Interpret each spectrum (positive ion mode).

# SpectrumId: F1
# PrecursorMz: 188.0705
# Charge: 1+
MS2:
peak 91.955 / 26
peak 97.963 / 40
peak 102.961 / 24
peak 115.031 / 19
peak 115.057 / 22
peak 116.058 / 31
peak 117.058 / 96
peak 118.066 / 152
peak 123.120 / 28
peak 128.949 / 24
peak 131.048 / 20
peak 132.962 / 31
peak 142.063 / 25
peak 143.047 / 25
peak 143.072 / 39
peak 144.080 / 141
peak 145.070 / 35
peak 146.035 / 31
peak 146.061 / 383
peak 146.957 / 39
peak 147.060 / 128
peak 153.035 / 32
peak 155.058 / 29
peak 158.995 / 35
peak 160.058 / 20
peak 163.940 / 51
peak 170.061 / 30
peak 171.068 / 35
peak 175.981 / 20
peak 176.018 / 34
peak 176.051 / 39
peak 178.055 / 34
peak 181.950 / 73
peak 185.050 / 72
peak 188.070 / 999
Ion formula C11H10NO2+; adduct and structure open. Confidence 0.99. It comes off at 1.4 min.
Peaks:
118.066: C8H8N+ (C3H2O2 lost)
131.048: C9H7O+ (C2H3NO lost)
144.080: C10H10N+ (CO2 lost)
146.061: C9H8NO+ (C2H2O lost)
170.061: C11H8NO+ (H2O lost)
188.070: precursor

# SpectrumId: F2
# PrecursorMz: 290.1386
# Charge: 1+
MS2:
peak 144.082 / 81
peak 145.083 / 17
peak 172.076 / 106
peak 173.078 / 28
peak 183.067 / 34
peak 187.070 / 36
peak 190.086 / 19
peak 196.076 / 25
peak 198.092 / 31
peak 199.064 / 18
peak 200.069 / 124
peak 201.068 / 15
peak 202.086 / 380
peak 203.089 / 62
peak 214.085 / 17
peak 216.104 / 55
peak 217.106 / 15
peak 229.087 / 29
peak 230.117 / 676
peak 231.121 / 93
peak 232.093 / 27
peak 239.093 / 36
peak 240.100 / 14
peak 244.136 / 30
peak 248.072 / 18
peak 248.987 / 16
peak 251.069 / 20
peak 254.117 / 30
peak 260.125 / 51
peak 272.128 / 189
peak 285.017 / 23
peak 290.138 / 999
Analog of Dubinidine (COc1c2c(nc3ccccc13)OC(C(C)(O)CO)C2); mass difference +14.0157, +CH2. That gives C16H19NO4 ([M+H]+). The formula is firmer than the structure. It comes off at 1.7 min.
Peaks:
144.082: C10H10N+ (C6H10O4 lost)
172.076: C11H10NO+ (C5H10O3 lost)
190.086: C11H12NO2+ (C5H8O2 lost)
196.076: C13H10NO+ (C3H10O3 lost)
198.092: C13H12NO+ (C3H8O3 lost)
200.069: C12H10NO2+ (C4H10O2 lost)
201.068: C16H9+ (H11NO4 lost)
202.086: C12H12NO2+ (C4H8O2 lost)
214.085: C13H12NO2+ (C3H8O2 lost)
230.117: C14H16NO2+ (C2H4O2 lost)
240.100: C15H14NO2+ (CH6O2 lost)
254.117: C16H16NO2+ (2 H2O lost)
272.128: C16H18NO3+ (H2O lost)
290.138: precursor

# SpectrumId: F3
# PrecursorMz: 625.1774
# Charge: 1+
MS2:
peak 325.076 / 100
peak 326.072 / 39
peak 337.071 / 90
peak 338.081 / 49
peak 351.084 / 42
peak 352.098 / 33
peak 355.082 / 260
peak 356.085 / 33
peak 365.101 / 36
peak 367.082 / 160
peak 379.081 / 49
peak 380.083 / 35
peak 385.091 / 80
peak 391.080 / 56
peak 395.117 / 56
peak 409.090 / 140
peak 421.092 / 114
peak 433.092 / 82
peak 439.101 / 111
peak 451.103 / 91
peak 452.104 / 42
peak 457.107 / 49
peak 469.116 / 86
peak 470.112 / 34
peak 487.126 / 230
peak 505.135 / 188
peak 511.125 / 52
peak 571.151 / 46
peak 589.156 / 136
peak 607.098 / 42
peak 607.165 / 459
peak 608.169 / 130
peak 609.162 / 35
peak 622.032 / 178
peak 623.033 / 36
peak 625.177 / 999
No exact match. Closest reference: 5,7-dihydroxy-3-(4-hydroxyphenyl)-6,8-bis[3,4,5-trihydroxy-6-(hydroxymethyl)oxan-2-yl]chromen-4-one, O=c1c(-c2ccc(O)cc2)coc2c(C3OC(CO)C(O)C(O)C3O)c(O)c(C3OC(CO)C(O)C(O)C3O)c(O)c12 ([M+H]+ 595.1657), shifted by +30.0106 (+CH2O). Likely C28H32O16, observed as [M+H]+. The scaffold is a hypothesis. It comes off at 2.1 min.
Peaks:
325.076: C11H17O11+
337.071: C19H13O6+
351.084: C20H15O6+
355.082: C19H15O7+
365.101: C21H17O6+
367.082: C20H15O7+
385.091: C20H17O8+
395.117: C15H23O12+
469.116: C17H25O15+ (C11H8O lost)
505.135: C24H25O12+ (C4H8O4 lost)
589.156: C28H29O14+ (2 H2O lost)
607.165: C28H31O15+ (H2O lost)
625.177: precursor

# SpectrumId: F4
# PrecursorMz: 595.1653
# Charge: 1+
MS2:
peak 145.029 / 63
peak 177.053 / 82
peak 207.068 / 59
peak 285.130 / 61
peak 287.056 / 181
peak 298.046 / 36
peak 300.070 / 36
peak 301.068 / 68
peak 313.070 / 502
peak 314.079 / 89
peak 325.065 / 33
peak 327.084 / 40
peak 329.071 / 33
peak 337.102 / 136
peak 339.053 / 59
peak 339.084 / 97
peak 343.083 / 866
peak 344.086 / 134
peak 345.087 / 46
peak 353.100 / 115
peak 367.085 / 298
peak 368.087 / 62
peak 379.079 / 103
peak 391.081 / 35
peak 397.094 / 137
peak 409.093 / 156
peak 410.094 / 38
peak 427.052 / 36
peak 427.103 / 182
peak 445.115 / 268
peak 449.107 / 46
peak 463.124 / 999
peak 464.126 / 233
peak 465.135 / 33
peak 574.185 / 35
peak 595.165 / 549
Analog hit: Isovitexin 2''-O-arabinoside | O=c1cc(-c2ccc(O)cc2)oc2cc(O)c(C3OC(CO)C(O)C(O)C3OC3OCC(O)C(O)C3O)c(O)c12 | [M+H]+ | delta +30.0106 | +CH2O. Ion C27H31O15+, neutral C27H30O15. Treat the relationship as a lead only. It comes off at 2.5 min.
Peaks:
145.029: C9H5O2+
301.068: C16H13O6+
313.070: C17H13O6+
327.084: C18H15O6+
339.053: C11H15O12+
339.084: C19H15O6+
343.083: C18H15O7+
353.100: C20H17O6+
367.085: C13H19O12+
427.103: C22H19O9+ (C5H12O6 lost)
463.124: C22H23O11+ (C5H8O4 lost)
595.165: precursor

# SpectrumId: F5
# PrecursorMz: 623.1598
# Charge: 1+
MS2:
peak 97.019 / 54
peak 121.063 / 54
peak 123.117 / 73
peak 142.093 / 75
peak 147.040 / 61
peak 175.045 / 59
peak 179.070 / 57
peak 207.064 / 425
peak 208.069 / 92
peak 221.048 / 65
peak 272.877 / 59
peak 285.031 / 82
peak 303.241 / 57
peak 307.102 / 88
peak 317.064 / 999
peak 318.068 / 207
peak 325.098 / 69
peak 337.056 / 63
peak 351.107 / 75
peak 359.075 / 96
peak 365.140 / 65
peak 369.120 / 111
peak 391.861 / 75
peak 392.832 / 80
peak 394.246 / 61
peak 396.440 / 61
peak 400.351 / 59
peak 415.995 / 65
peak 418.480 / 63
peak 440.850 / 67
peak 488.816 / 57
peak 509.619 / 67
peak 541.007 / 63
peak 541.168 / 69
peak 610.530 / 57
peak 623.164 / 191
Ion formula C28H31O16+; adduct and structure open. Confidence 0.96. It comes off at 3.0 min.
Peaks:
121.063: C8H9O+
123.117: C9H15+
179.070: C10H11O3+
207.064: C11H11O4+
307.102: C12H19O9+
317.064: C16H13O7+
337.056: C15H13O9+
351.107: C17H19O8+
359.075: C18H15O8+
365.140: C22H21O5+
369.120: C17H21O9+
623.164: precursor

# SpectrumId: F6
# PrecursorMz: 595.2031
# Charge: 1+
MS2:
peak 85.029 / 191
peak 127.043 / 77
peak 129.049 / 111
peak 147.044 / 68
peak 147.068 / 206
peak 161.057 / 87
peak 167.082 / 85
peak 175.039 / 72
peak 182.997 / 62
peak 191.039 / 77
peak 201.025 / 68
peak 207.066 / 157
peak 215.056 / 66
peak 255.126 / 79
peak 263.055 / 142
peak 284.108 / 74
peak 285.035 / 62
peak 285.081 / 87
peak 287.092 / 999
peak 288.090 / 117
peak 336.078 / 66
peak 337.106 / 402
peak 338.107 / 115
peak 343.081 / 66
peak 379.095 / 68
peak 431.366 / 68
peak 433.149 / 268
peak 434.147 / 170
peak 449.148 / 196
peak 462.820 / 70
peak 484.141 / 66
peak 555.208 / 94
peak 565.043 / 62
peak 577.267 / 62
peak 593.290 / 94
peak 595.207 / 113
Ion formula C28H35O14+; adduct and structure open. Class: Flavonoids. Confidence 0.96. It comes off at 3.5 min.
Peaks:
85.029: C4H5O2+
147.044: C9H7O2+
175.039: C10H7O3+
201.025: C4H9O9+
207.066: C11H11O4+
215.056: C9H11O6+
263.055: C13H11O6+
285.081: C9H17O10+
287.092: C16H15O5+
337.106: C20H17O5+
343.081: C18H15O7+
433.149: C22H25O9+ (C6H10O5 lost)
449.148: C22H25O10+ (C6H10O4 lost)
595.207: precursor

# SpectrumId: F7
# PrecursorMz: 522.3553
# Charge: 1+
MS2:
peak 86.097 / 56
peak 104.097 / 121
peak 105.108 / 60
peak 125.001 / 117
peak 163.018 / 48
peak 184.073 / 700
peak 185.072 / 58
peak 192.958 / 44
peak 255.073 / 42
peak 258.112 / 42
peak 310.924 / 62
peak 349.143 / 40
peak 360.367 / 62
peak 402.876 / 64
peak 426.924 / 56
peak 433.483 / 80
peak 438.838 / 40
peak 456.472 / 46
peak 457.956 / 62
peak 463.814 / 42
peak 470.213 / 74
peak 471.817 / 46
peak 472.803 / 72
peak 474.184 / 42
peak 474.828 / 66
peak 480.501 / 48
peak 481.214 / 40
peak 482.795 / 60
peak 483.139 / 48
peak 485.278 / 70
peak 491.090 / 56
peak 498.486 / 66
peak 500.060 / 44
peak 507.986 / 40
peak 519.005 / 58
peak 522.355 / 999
Ion formula C26H53NO7P+; adduct and structure open. Class: Glycerophospholipids. Confidence 0.95. It comes off at 7.5 min.
Peaks:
86.097: C5H12N+
125.001: C2H6O4P+
184.073: C5H15NO4P+
522.355: precursor

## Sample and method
Species: Citrus sinensis
Acquired on: maXis 4G
Study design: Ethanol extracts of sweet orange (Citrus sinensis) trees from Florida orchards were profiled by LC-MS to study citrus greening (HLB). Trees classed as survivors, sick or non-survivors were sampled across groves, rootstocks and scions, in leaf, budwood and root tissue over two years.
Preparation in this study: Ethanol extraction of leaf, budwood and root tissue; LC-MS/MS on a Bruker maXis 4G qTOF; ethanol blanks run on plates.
Strain: Parson Brown scion
Health: Sick
Disease rating: 3
Genotype: rootstock Sour Orange
Setting: orchard grove
Material: Budwood
Extract: ethanol
Project: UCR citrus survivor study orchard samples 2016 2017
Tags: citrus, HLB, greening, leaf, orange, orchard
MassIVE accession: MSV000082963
